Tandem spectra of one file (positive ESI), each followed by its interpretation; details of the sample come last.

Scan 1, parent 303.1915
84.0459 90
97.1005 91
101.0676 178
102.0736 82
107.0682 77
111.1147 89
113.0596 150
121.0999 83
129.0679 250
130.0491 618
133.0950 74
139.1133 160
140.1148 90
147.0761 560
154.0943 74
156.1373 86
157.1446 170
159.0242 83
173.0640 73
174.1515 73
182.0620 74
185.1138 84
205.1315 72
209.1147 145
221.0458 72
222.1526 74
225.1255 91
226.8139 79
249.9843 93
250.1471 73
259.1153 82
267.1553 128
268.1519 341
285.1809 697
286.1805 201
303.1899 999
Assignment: Likely formula C14H26N2O5 ([M+H]+, ion C14H27N2O5+). Class: Carboxylic acids and derivatives. Retention 3.3 min.
Fragment ions: 97.1005 = C7H13+ | 113.0596 = C6H9O2+ | 121.0999 = C9H13+ | 130.0491 = C5H8NO3+ | 147.0761 = C5H11N2O3+ | 156.1373 = C9H18NO+ | 209.1147 = C7H17N2O5+ (loss of C7H10) | 268.1519 = C14H22NO4+ (loss of H2O + NH3) | 285.1809 = C14H25N2O4+ (loss of H2O) | 303.1899 = C14H27N2O5+ precursor

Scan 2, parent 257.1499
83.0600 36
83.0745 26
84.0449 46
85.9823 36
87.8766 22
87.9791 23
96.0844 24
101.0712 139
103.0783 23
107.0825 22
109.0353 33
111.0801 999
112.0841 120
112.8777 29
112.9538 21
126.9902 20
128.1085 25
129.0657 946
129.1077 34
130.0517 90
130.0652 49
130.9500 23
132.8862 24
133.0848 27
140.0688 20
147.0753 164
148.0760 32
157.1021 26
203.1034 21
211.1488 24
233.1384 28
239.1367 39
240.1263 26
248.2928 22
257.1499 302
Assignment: Likely formula C12H20N2O4 ([M+H]+, ion C12H21N2O4+). Class: Carboxylic acids and derivatives. Retention 3.0 min.
Possible structures for C12H20N2O4 [M+H]+ (probability): N(2)-[(2E)-3-methylhex-2-enoyl]-glutamine, CCCC(C)=CC(=O)NC(CCC(N)=O)C(=O)O, p=0.30 | something else, p=0.70
Fragment ions: 84.0449 = C4H6NO+ | 101.0712 = C4H9N2O+ | 111.0801 = C7H11O+ | 129.0657 = C5H9N2O2+ | 130.0652 = C9H8N+ | 147.0753 = C5H11N2O3+ | 257.1499 = C12H21N2O4+ precursor

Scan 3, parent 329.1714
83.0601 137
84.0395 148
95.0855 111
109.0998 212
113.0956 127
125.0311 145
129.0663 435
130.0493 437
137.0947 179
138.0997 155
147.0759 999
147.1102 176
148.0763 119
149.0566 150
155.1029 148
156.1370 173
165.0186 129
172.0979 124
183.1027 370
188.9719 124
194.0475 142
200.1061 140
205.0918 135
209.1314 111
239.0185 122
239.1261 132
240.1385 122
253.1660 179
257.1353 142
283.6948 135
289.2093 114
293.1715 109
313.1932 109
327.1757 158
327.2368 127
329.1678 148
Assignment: Likely formula C15H24N2O6 ([M+H]+, ion C15H25N2O6+). Class: Carboxylic acids and derivatives. Retention 3.1 min.
Fragment ions: 83.0601 = C4H7N2+ | 95.0855 = C7H11+ | 109.0998 = C8H13+ | 113.0956 = C7H13O+ | 129.0663 = C5H9N2O2+ | 130.0493 = C5H8NO3+ | 137.0947 = C9H13O+ | 147.0759 = C5H11N2O3+ | 149.0566 = C4H9N2O4+ | 156.1370 = C9H18NO+ | 165.0186 = C8H5O4+ | 172.0979 = C8H14NO3+ | 183.1027 = C10H15O3+ | 200.1061 = C13H14NO+ | 239.1261 = C13H19O4+ (loss of C2H6N2O2) | 329.1678 = C15H25N2O6+ precursor

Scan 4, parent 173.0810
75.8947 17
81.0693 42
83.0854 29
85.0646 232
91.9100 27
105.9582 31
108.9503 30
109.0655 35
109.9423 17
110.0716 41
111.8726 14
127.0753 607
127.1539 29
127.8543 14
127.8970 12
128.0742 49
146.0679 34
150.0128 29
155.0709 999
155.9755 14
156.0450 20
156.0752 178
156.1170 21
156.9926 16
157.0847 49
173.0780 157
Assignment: Likely formula C8H12O4 ([M+H]+, ion C8H13O4+). Retention 3.0 min.
Fragment ions: 81.0693 = C6H9+ (loss of C2H4O4) | 85.0646 = C5H9O+ (loss of C3H4O3) | 127.0753 = C7H11O2+ (loss of CH2O2) | 155.0709 = C8H11O3+ (loss of H2O)

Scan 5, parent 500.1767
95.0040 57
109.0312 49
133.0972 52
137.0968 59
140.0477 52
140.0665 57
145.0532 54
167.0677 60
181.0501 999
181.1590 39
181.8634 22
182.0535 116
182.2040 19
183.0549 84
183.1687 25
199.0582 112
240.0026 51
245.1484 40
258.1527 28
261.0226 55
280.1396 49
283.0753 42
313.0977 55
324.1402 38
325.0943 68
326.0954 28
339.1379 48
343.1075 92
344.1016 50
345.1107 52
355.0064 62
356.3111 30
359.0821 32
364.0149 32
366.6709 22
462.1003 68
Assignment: Likely formula C22H26O12 ([M+NH4]+, ion C22H30NO12+). Class: Tannins. Retention 3.0 min.
Possible structures for C22H26O12 [M+NH4]+ (probability): 4-Hydroxy-2-methoxyphenol 1-O-(6-O-syringoyl)glucoside, COc1cc(O)ccc1OC1OC(COC(=O)c2cc(OC)c(O)c(OC)c2)C(O)C(O)C1O, p=0.23 | COc1cc(OC2OC(COC(=O)c3cc(OC)c(O)c(OC)c3)C(O)C(O)C2O)ccc1O, p=0.12 | something else, p=0.65
Fragment ions: 137.0968 = C9H13O+ | 181.0501 = C9H9O4+ | 199.0582 = C9H11O5+ | 261.0226 = C9H9O9+ | 280.1396 = C11H22NO7+ | 325.0943 = C15H17O8+

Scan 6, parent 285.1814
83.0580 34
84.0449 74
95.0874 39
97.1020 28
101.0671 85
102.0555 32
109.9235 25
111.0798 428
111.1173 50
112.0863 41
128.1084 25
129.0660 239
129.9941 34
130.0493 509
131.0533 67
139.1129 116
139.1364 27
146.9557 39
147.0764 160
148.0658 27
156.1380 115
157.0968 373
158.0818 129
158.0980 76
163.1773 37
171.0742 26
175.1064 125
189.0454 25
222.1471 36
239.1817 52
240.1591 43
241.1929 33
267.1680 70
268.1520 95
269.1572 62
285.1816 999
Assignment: Likely formula C14H24N2O4 ([M+H]+, ion C14H25N2O4+). Class: Carboxylic acids and derivatives. Retention 3.7 min.
Fragment ions: 84.0449 = C4H6NO+ | 97.1020 = C7H13+ | 102.0555 = C4H8NO2+ | 111.0798 = C7H11O+ | 111.1173 = C8H15+ | 129.0660 = C5H9N2O2+ | 130.0493 = C5H8NO3+ | 139.1129 = C9H15O+ | 147.0764 = C5H11N2O3+ | 156.1380 = C9H18NO+ | 157.0968 = C7H13N2O2+ | 158.0818 = C7H12NO3+ | 175.1064 = C7H15N2O3+ | 222.1471 = C13H20NO2+ (loss of CH5NO2) | 240.1591 = C13H22NO3+ (loss of CH3NO) | 241.1929 = C13H25N2O2+ (loss of CO2) | 267.1680 = C14H23N2O3+ (loss of H2O) | 268.1520 = C14H22NO4+ (loss of NH3) | 285.1816 = C14H25N2O4+ precursor

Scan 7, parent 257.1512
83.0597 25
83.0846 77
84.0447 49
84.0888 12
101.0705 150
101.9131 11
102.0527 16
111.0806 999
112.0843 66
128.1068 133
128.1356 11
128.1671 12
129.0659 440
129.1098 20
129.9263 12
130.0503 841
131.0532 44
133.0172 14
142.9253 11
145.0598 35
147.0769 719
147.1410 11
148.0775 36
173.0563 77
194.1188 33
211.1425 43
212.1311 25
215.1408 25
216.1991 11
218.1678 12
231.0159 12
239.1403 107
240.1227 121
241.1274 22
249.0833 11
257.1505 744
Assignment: Composition C12H21N2O4+; not identified further. Class: Carboxylic acids and derivatives. Retention 2.1 min.
Fragment ions: 83.0846 = C6H11+ | 84.0447 = C4H6NO+ | 101.0705 = C4H9N2O+ | 111.0806 = C7H11O+ | 128.1068 = C7H14NO+ | 129.0659 = C5H9N2O2+ | 130.0503 = C5H8NO3+ | 147.0769 = C5H11N2O3+ | 173.0563 = C6H9N2O4+ (loss of C6H12) | 211.1425 = C11H19N2O2+ (loss of CH2O2) | 239.1403 = C12H19N2O3+ (loss of H2O) | 240.1227 = C12H18NO4+ (loss of NH3) | 257.1505 = C12H21N2O4+ precursor

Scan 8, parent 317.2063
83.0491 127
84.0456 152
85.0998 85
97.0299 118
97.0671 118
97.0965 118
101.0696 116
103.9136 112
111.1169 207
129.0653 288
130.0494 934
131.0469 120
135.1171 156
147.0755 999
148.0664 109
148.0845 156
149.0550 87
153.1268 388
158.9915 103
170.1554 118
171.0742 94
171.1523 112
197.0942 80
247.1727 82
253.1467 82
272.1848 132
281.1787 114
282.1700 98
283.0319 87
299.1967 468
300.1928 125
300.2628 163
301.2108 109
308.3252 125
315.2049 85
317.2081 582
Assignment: Likely formula C15H28N2O5 ([M+H]+, ion C15H29N2O5+). Class: Carboxylic acids and derivatives. Retention 3.7 min.
Possible structures for C15H28N2O5 [M+H]+ (probability): 3-hydroxydecanoyl glutamine, CCCCCCCC(O)CC(=O)NC(CCC(N)=O)C(=O)O (in silico), p=0.13 | something else, p=0.87
Fragment ions: 83.0491 = C5H7O+ | 84.0456 = C4H6NO+ | 85.0998 = C6H13+ | 101.0696 = C4H9N2O+ | 111.1169 = C8H15+ | 129.0653 = C5H9N2O2+ | 130.0494 = C5H8NO3+ | 135.1171 = C10H15+ | 147.0755 = C5H11N2O3+ | 149.0550 = C4H9N2O4+ | 153.1268 = C10H17O+ | 272.1848 = C14H26NO4+ (loss of CH3NO) | 282.1700 = C15H24NO4+ (loss of H2O + NH3) | 299.1967 = C15H27N2O4+ (loss of H2O) | 317.2081 = C15H29N2O5+ precursor

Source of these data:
Organism or sample type: Homo sapiens
Mass spectrometer: maXis
Study design: Skin swabs from healthy volunteers were collected weekly over 9 weeks while beauty product use was stopped, then a set of common products was applied, then normal routines resumed. The study asks how personal care products change skin chemistry and how long their ingredients persist.
Run details: method: C18 positive ESI, maXis Q-TOF; time: week 0.5; material: skin swab, Armpit; treatment: personal products before study; clinical group: healthy
Data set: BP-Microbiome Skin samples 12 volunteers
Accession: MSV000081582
